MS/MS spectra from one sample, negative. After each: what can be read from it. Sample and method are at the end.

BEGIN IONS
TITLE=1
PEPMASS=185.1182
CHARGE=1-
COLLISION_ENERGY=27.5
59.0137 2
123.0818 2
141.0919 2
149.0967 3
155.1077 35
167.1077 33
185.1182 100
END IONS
The ion is C10H17O3-. Confidence 1.00.
Fragment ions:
  59.0137: C2H3O2-
  123.0818: C8H11O-
  141.0919: C8H13O2-
  149.0967: C10H13O-
  155.1077: C9H15O2-
  167.1077: C10H15O2-
  185.1182: C10H17O3- precursor

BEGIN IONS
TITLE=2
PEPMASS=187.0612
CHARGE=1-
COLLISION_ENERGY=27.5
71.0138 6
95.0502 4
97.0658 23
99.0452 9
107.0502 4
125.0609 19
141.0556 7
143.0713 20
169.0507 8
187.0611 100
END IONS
The ion is C8H11O5-. Confidence 1.00.
Fragment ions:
  71.0138: C3H3O2-
  95.0502: C6H7O-
  97.0658: C6H9O-
  99.0452: C5H7O2-
  107.0502: C7H7O-
  125.0609: C7H9O2-
  141.0556: C7H9O3-
  143.0713: C7H11O3-
  169.0507: C8H9O4-
  187.0611: C8H11O5- precursor

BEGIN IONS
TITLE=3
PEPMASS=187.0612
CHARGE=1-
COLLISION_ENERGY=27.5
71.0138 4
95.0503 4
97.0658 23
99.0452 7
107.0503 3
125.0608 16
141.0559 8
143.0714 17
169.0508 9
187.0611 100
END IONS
The ion is C8H11O5-. Confidence 1.00.
Fragment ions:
  71.0138: C3H3O2-
  95.0503: C6H7O-
  97.0658: C6H9O-
  99.0452: C5H7O2-
  107.0503: C7H7O-
  125.0608: C7H9O2-
  141.0559: C7H9O3-
  143.0714: C7H11O3-
  169.0508: C8H9O4-
  187.0611: C8H11O5- precursor

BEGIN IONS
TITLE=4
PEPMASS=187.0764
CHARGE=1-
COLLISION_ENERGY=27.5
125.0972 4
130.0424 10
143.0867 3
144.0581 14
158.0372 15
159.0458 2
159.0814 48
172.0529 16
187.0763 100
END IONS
The ion is C12H11O2-. Likely class: Isocoumarans. Confidence 1.00.
Fragment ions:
  130.0424: C9H6O-•
  143.0867: C11H11-
  144.0581: C10H8O-•
  158.0372: C10H6O2-•
  159.0458: C10H7O2-
  159.0814: C11H11O-
  172.0529: C11H8O2-•
  187.0763: C12H11O2- precursor

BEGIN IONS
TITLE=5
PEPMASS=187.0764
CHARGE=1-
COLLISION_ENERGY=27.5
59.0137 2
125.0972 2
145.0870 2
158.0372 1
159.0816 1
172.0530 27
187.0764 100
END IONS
The ion is C12H11O2-. Confidence 0.98.
Fragment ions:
  59.0137: C2H3O2-
  159.0816: C11H11O-
  172.0530: C11H8O2-•
  187.0764: C12H11O2- precursor

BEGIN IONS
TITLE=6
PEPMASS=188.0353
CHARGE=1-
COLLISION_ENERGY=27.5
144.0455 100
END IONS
C10H6NO3-; most likely C10H7NO3 as [M-H]-. No structure assigned. Confidence 0.99.
Ranked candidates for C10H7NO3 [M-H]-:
  Kynurenic acid, O=C(O)c1cc(=O)c2ccccc2[nH]1 0.36
  4-oxo-1H-quinoline-3-carboxylic acid, O=C(O)c1cnc2ccccc2c1O 0.04
  not listed 0.60
Fragment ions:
  144.0455: C9H6NO-

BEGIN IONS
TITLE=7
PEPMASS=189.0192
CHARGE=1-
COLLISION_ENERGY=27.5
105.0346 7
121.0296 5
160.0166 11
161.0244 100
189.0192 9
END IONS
C10H5O4-; most likely C10H6O4 as [M-H]-. No structure assigned. Confidence 0.99.
Ranked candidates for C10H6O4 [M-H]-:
  Ayapin, O=c1ccc2cc3c(cc2o1)OCO3 0.14
  5,8-Dihydroxy-1,4-naphthoquinone, O=C1C=CC(=O)c2c(O)ccc(O)c21 0.06
  7-hydroxy-1-oxo-1H-isochromene-3-carbaldehyde, O=Cc1cc2ccc(O)cc2c(=O)o1 0.05
  6H-cyclopenta[g][1,3]benzodioxole-7,8-dione, O=C1Cc2ccc3c(c2C1=O)OCO3 0.05
  5,8-dihydroxynaphthalene-1,2-dione, O=C1C=Cc2c(O)ccc(O)c2C1=O 0.03
  not listed 0.67
Fragment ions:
  105.0346: C7H5O-
  161.0244: C9H5O3-
  189.0192: C10H5O4- precursor

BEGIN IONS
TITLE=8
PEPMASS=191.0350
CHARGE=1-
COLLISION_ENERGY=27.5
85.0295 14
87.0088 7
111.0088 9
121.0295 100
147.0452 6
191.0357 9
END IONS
C10H7O4-; most likely C10H8O4 as [M-H]-. No structure assigned. Confidence 0.96.
Fragment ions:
  87.0088: C3H3O3-
  111.0088: C5H3O3-
  121.0295: C7H5O2-
  147.0452: C9H7O2-
  191.0357: C10H7O4- precursor

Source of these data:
Organism listed for the study: Adiantum capillus-veneris
MS platform: Q Exactive
Study: Reference metabolome of Adiantum capillus-veneris, several tissues, redundant spectra removed
